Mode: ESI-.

{"Id": "S1", "PrecursorMz": 553.0834, "Charge": "1-", "Energy": 27.5, "Mz": [463.0882, 88.9880, 300.0274, 59.0138, 189.0920, 301.0352, 271.0248, 71.0138, 101.0243, 89.0244, 113.0245, 233.0819, 439.1231, 255.0300, 85.0295, 60.9931, 395.1359, 119.0350], "relInt": [100, 70, 70, 59, 47, 35, 32, 30, 23, 22, 20, 20, 16, 15, 13, 11, 11, 9], "ion": ["C21H19O12- loss of C2H2O4", "C2HO4-", "C15H8O7-•", "C2H3O2-", "C12H13O2-", "C15H9O7-", "", "C3H3O2-", "C4H5O3-", "C3H5O3-", "C5H5O3-", "C13H13O4-", "", "", "C4H5O2-", "CHO3-", "", "C4H7O4-"]}
Result: Best ion formula, uncertain: C23H21O16-. Confidence 0.73.

{"Id": "S2", "PrecursorMz": 553.1559, "Charge": "1-", "Energy": 27.5, "Mz": [233.0817, 149.0244, 123.0452, 161.0971, 113.0245, 189.0918, 96.9601, 132.0581, 59.0138, 93.0346, 95.0503, 139.0404, 69.0346, 71.0138, 121.0294, 234.0856, 493.3027, 105.0349], "relInt": [100, 63, 59, 34, 13, 6, 6, 6, 5, 5, 4, 3, 3, 2, 2, 2, 2, 2], "ion": ["C13H13O4-", "C8H5O3-", "C7H7O2-", "C11H13O-", "C5H5O3-", "C12H13O2-", "", "", "C2H3O2-", "C6H5O-", "", "", "", "", "", "", "", ""]}
Result: Best ion formula, uncertain: C25H29O14-. Confidence 0.87.

{"Id": "S3", "PrecursorMz": 553.1561, "Charge": "1-", "Energy": 27.5, "Mz": [189.0920, 233.0817, 439.1241, 395.1345, 93.0345, 59.0138, 113.0244, 147.0452, 187.0763, 71.0137, 83.0502, 89.0243, 119.0501, 277.0712, 101.0243, 127.0400, 95.0503, 161.0606], "relInt": [100, 68, 45, 32, 16, 13, 8, 8, 8, 7, 6, 6, 5, 5, 4, 4, 3, 3], "ion": ["C12H13O2-", "C13H13O4-", "C20H23O11-", "C19H23O9-", "C6H5O-", "C2H3O2-", "C5H5O3-", "C9H7O2-", "C12H11O2-", "C3H3O2-", "C5H7O-", "C3H5O3-", "C8H7O-", "C14H13O6-", "C4H5O3-", "", "", ""]}
Result: Ion C25H29O14-, likely [M-H]- of C25H30O14; structure open. Confidence 0.99.

{"Id": "S4", "PrecursorMz": 553.1923, "Charge": "1-", "Energy": 27.5, "Mz": [155.0350, 111.0452, 87.0088, 111.0088, 379.0880, 59.0138, 83.0502, 89.0246, 113.0244, 199.0247, 71.0139, 319.0671, 165.0558, 93.0346, 150.0323, 69.0346, 179.0561, 109.0296], "relInt": [100, 50, 45, 42, 18, 15, 10, 9, 9, 8, 7, 7, 6, 6, 5, 5, 5, 5], "ion": ["C7H7O4-", "C6H7O2-", "C3H3O3-", "C5H3O3-", "C14H19O12-", "C2H3O2-", "C5H7O-", "C3H5O3-", "C5H5O3-", "C8H7O6-", "C3H3O2-", "C12H15O10-", "C9H9O3-", "C6H5O-", "", "C4H5O-", "C6H11O6-", "C6H5O2-"]}
Result: Ion C26H33O13-, likely [M-H]- of C26H34O13; structure open. Confidence 0.97.

{"Id": "S5", "PrecursorMz": 553.1927, "Charge": "1-", "Energy": 27.5, "Mz": [167.0349, 59.0137, 152.0116, 403.1607, 199.0974, 73.0294, 101.0244, 96.9600, 181.0869, 108.0218, 71.0139, 553.1887, 361.1508, 123.0455, 113.0245, 83.0139, 61.9883, 89.0244], "relInt": [100, 65, 58, 51, 34, 31, 29, 27, 27, 27, 24, 20, 18, 17, 16, 13, 12, 10], "ion": ["C8H7O4-", "C2H3O2-", "C7H4O4-•", "C18H27O10-", "C10H15O4-", "C3H5O2-", "C4H5O3-", "", "C10H13O3-", "C6H4O2-•", "C3H3O2-", "precursor", "C16H25O9-", "C7H7O2-", "C5H5O3-", "C4H3O2-", "", "C3H5O3-"]}
Result: Best ion formula, uncertain: C26H33O13-. Confidence 0.86.

{"Id": "S6", "PrecursorMz": 553.2085, "Charge": "1-", "Energy": 27.5, "Mz": [505.1867, 150.0322, 165.0556, 149.0245, 195.0662, 357.1343, 151.0400, 136.0166, 121.0296, 135.0453, 122.0374, 155.0350, 175.0399, 164.0478, 190.0632, 475.1769, 59.0138, 553.2057], "relInt": [100, 67, 65, 36, 29, 22, 21, 20, 19, 17, 15, 15, 10, 9, 9, 8, 8, 8], "ion": ["C29H29O8- loss of CH4O2", "C8H6O3-•", "C9H9O3-", "C8H5O3-", "C10H11O4-", "C20H21O6-", "C8H7O3-", "C7H4O3-•", "C7H5O2-", "C8H7O2-", "C7H6O2-•", "C7H7O4-", "C10H7O3-", "", "", "C28H27O7- loss of C2H6O3", "C2H3O2-", "precursor"]}
Result: The ion is C30H33O10-. Confidence 0.99.

{"Id": "S7", "PrecursorMz": 553.2090, "Charge": "1-", "Energy": 27.5, "Mz": [165.0556, 150.0323, 195.0662, 149.0245, 122.0374, 151.0401, 136.0166, 357.1342, 505.1871, 180.0429, 121.0295, 327.1234, 164.0481, 93.0347, 190.0631, 175.0398, 475.1752, 59.0137], "relInt": [100, 89, 67, 15, 15, 14, 12, 12, 12, 6, 6, 6, 4, 3, 3, 3, 2, 2], "ion": ["C9H9O3-", "C8H6O3-•", "C10H11O4-", "C8H5O3-", "C7H6O2-•", "C8H7O3-", "C7H4O3-•", "C20H21O6-", "C29H29O8- loss of CH4O2", "", "C7H5O2-", "C19H19O5-", "", "", "", "", "", ""]}
Result: Ion C30H33O10-, likely [M-H]- of C30H34O10; structure open. Confidence 0.99.
Chance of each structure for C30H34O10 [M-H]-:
  COc1cc(C(O)C(CO)Oc2ccc(C3Oc4c(OC)cc(C=CCO)cc4C3CO)cc2OC)ccc1O 0.08
  COc1cc(C(O)C(CO)Oc2ccc(C3OCC4C(c5ccc(O)c(OC)c5)OCC34)cc2OC)ccc1O 0.06
  something else 0.86

{"Id": "S8", "PrecursorMz": 553.2290, "Charge": "1-", "Energy": 27.5, "Mz": [139.0401, 95.0503, 59.0137, 71.0137, 89.0245, 67.0553, 113.0242, 140.0433, 81.0346, 93.0345], "relInt": [100, 9, 4, 1, 1, 1, 1, 1, 1, 1], "ion": ["C7H7O3-", "C6H7O-", "", "", "", "", "", "", "", ""]}
Result: Best ion formula, uncertain: C27H37O12-. Confidence 0.73.

{"Id": "S9", "PrecursorMz": 553.2291, "Charge": "1-", "Energy": 27.5, "Mz": [139.0401, 95.0502, 59.0137, 71.0138, 68.9982, 81.0346, 140.0435], "relInt": [100, 9, 2, 1, 1, 1, 1], "ion": ["C7H7O3-", "C6H7O-", "", "", "", "", ""]}
Result: Best ion formula, uncertain: C27H37O12-. Confidence 0.73.

{"Id": "S10", "PrecursorMz": 553.2861, "Charge": "1-", "Energy": 27.5, "Mz": [59.0138, 449.2756, 88.9881, 71.0138, 467.2859, 113.0245, 215.0712, 189.0921, 233.0820, 101.0244, 259.0610, 277.0715, 205.0871, 439.1242, 161.0972, 395.1346, 305.2330, 93.0346], "relInt": [100, 83, 39, 30, 28, 22, 22, 22, 21, 21, 19, 18, 17, 17, 16, 16, 15, 15], "ion": ["C2H3O2-", "C22H41O9-", "C2HO4-", "C3H3O2-", "C22H43O10- loss of C3H2O3", "C5H5O3-", "C13H11O3-", "C12H13O2-", "C13H13O4-", "C4H5O3-", "C14H11O5-", "C14H13O6-", "C12H13O3-", "", "C11H13O-", "", "C16H33O5-", "C6H5O-"]}
Result: Ion C25H45O13-, likely [M-H]- of C25H46O13; structure open. Confidence 0.78.
Chance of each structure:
  CC1CC(OC2OC(CO)C(O)C(O)C2O)CC(C)(C)C1CCC(CO)OC1OC(CO)C(O)C(O)C1O as [M-H]- 0.06
  OCC1OC(OC2C(CO)OC(OCCCCCCC3CCCCC3)C(O)C2O)C(O)C(O)C1O as [M+HCOO]- 0.04
  something else 0.90

{"Id": "S11", "PrecursorMz": 553.2864, "Charge": "1-", "Energy": 27.5, "Mz": [59.0138, 449.2749, 71.0138, 467.2859, 191.0561, 101.0245, 113.0245, 85.0294, 61.9883, 305.2328, 89.0244, 73.0293, 329.2083, 161.0452, 87.0086, 83.0138, 137.0242, 509.2957], "relInt": [100, 85, 26, 25, 21, 18, 17, 14, 11, 11, 10, 10, 8, 8, 7, 5, 5, 5], "ion": ["C2H3O2-", "C22H41O9-", "C3H3O2-", "C22H43O10- loss of C3H2O3", "C7H11O6-", "C4H5O3-", "C5H5O3-", "C4H5O2-", "", "C16H33O5-", "C3H5O3-", "C3H5O2-", "", "C6H9O5-", "C3H3O3-", "C4H3O2-", "C7H5O3-", "C24H45O11- loss of CO2"]}
Result: Best ion formula, uncertain: C25H45O13-. Confidence 0.90.

{"Id": "S12", "PrecursorMz": 553.3747, "Charge": "1-", "Energy": 27.5, "Mz": [197.1183, 255.2329, 553.3746, 179.1078, 161.0971, 315.1445, 241.1081, 69.0346, 151.1127, 297.1342, 125.0973, 223.0976, 71.0502, 256.2363, 123.0818, 153.1287, 198.1216, 71.0137], "relInt": [100, 92, 61, 30, 12, 11, 10, 9, 7, 5, 4, 4, 3, 2, 2, 2, 1, 1], "ion": ["C11H17O3-", "C16H31O2-", "precursor", "C11H15O2-", "C11H13O-", "C15H23O7-", "C12H17O5-", "C4H5O-", "C10H15O-", "C15H21O6-", "C8H13O-", "", "", "", "", "", "", ""]}
Result: The ion is C31H53O8-. Confidence 0.99.

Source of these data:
Species named by the depositors: Stemona japonica
Acquired on: Q Exactive
Dataset: Reference metabolome of Stemona japonica, several tissues, redundant spectra removed
